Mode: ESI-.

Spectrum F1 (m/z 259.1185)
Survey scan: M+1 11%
259.1195   1000 <C12H19O6- (precursor)>
87.0085   837 <C3H3O3->
59.0138   567 <C2H3O2->
57.0345   201 <C3H5O->
99.0451   156 <C5H7O2->
159.8263   134
143.0725   132
73.0291   132 <C3H5O2->
199.1953   127
51.9889   116
-> Composition C12H19O6-; not identified further. Confidence 1.00. Retention 321 s. Collision energy 30.

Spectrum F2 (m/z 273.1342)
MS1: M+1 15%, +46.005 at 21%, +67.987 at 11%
273.1349   1000 <C13H21O6- (precursor)>
213.0768   903 <C10H13O5- (C3H8O lost)>
59.0139   663 <C2H3O2->
87.0092   348 <C3H3O3->
263.8098   213
240.8466   161
-> Composition C13H21O6-; not identified further. Confidence 0.90. Retention 321 s. Collision energy 30.

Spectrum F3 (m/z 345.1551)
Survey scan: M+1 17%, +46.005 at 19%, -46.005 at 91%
59.0138   1000 <C2H3O2->
87.0090   457 <C3H3O3->
345.1553   309 <C16H25O8- (precursor)>
97.0661   171 <C6H9O->
235.8641   170
-> Composition C16H25O8-; not identified further. Confidence 0.98. Retention 322 s. Collision energy 30.

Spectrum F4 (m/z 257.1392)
257.1407   1000 <C13H21O5- (precursor)>
59.0139   481 <C2H3O2->
153.0922   451 <C9H13O2->
137.0610   411 <C8H9O2->
87.0087   373 <C3H3O3->
57.0346   317 <C3H5O->
155.0719   284 <C8H11O3->
101.9764   248
77.0239   227 <C2H5O3->
-> Composition C13H21O5-; not identified further. Confidence 1.00. Retention 322 s. Collision energy 30.

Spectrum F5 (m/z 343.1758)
59.0139   1000 <C2H3O2->
246.8001   250
123.1054   226
-> Composition C17H27O7-; not identified further. Confidence 0.92. Retention 322 s. Collision energy 30.

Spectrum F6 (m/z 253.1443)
209.1543   1000 <C13H21O2- (CO2 lost)>
171.1028   266 <C9H15O3- (C5H6O lost)>
241.9623   200
142.0377   177
125.9771   165
90.8973   159
-> Ion C14H21O4-, likely [M-H]- of C14H22O4; structure open. Confidence 0.95. Retention 322 s. Collision energy 30.
Candidates for C14H22O4 [M-H]-, with the chance of each: C=C1C(=O)OC(CCCCCCCC)C1C(=O)O (0.45) | 4-methyl-2-octyl-5-oxo-2H-furan-3-carboxylic acid, CCCCCCCCC1OC(=O)C(C)=C1C(=O)O (0.04) | none of these (0.51)

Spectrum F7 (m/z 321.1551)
59.0139   1000 <C2H3O2->
113.0612   583 <C6H9O2->
100.0492   399
95.0946   368
-> Composition C14H25O8-; not identified further. Confidence 0.98. Retention 322 s. Collision energy 30.

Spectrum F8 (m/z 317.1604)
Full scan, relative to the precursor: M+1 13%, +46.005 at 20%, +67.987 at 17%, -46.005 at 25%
59.0138   1000 <C2H3O2->
99.0455   485 <C5H7O2->
87.0086   295 <C3H3O3->
57.0346   229 <C3H5O->
317.1603   219 <C15H25O7- (precursor)>
113.0609   186 <C6H9O2->
145.0496   165
-> Composition C15H25O7-; not identified further. Confidence 0.92. Retention 323 s. Collision energy 30.

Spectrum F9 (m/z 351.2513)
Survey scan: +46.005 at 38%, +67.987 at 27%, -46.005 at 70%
269.2484   1000 <C17H33O2- (C2H3NaO2 lost)>
59.0138   282 <C2H3O2->
351.2528   218 <C19H36NaO4- (precursor)>
142.0391   208
123.0945   207
58.9739   201
118.8540   193
52.0300   178
-> Composition C19H36NaO4-; not identified further. Another ion of the same compound would help confirm this. Confidence 0.93. Retention 323 s. Collision energy 30.

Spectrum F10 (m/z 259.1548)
87.0088   1000 <C3H3O3->
59.0138   715 <C2H3O2->
259.1534   340 <C13H23O5- (precursor)>
99.0455   243 <C5H7O2->
73.0295   184 <C3H5O2->
111.0811   184 <C7H11O->
153.0923   163 <C9H13O2->
86.0601   152
-> Composition C13H23O5-; not identified further. Confidence 1.00. Retention 323 s. Collision energy 30.

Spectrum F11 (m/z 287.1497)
59.0138   1000 <C2H3O2->
227.9737   166
99.0449   74 <C5H7O2->
113.0612   69 <C6H9O2->
94.9789   54
-> Composition C14H23O6-; not identified further. Confidence 0.93. Retention 324 s. Collision energy 30.

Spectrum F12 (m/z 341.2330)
341.2321   1000 <C19H33O5- (precursor)>
59.0139   626 <C2H3O2->
87.0089   393 <C3H3O3->
177.9610   274
-> Composition C19H33O5-; not identified further. Confidence 0.95. Retention 324 s. Collision energy 30.

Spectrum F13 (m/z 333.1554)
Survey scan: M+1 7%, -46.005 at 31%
59.0138   1000 <C2H3O2->
333.1523   464 <C15H25O8- (precursor)>
87.0088   433 <C3H3O3->
113.0609   421 <C6H9O2->
57.0344   267 <C3H5O->
143.0706   213 <C7H11O3->
286.1385   203
-> Composition C15H25O8-; not identified further. Confidence 0.98. Retention 324 s. Collision energy 30.

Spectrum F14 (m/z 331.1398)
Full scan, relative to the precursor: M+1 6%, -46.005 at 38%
59.0138   1000 <C2H3O2->
271.1198   161
87.0090   115 <C3H3O3->
57.0345   101 <C3H5O->
176.1983   88
50.0029   87
191.1018   85
111.1096   77
-> Composition C15H23O8-; not identified further. Confidence 0.99. Retention 324 s. Collision energy 30.

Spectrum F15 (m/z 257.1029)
257.1054   1000 <C12H17O6- (precursor)>
87.0088   982 <C3H3O3->
153.0919   978 <C9H13O2->
97.0657   700 <C6H9O->
59.0139   643 <C2H3O2->
57.0346   572 <C3H5O->
144.1129   476
121.8507   440
-> Composition C12H17O6-; not identified further. Confidence 0.99. Retention 324 s. Collision energy 30.

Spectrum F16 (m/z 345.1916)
59.0138   1000 <C2H3O2->
57.0345   265 <C3H5O->
113.0608   156 <C6H9O2->
-> Composition C17H29O7-; not identified further. Confidence 0.98. Retention 325 s. Collision energy 30.

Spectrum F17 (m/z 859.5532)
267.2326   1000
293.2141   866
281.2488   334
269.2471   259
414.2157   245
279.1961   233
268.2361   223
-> Unknown. Retention 325 s. Collision energy 30.

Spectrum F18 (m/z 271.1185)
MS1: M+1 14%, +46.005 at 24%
271.1193   1000 <C13H19O6- (precursor)>
59.0137   520 <C2H3O2->
87.0089   499 <C3H3O3->
183.1017   355 <C10H15O3- (C3H4O3 lost)>
120.1449   297
-> Composition C13H19O6-; not identified further. Confidence 0.97. Retention 326 s. Collision energy 30.

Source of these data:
Acquired on: Thermo Orbitrap ID-X Tribrid
Run type: pooled QC
Method: negative mode lipidomics, C18
This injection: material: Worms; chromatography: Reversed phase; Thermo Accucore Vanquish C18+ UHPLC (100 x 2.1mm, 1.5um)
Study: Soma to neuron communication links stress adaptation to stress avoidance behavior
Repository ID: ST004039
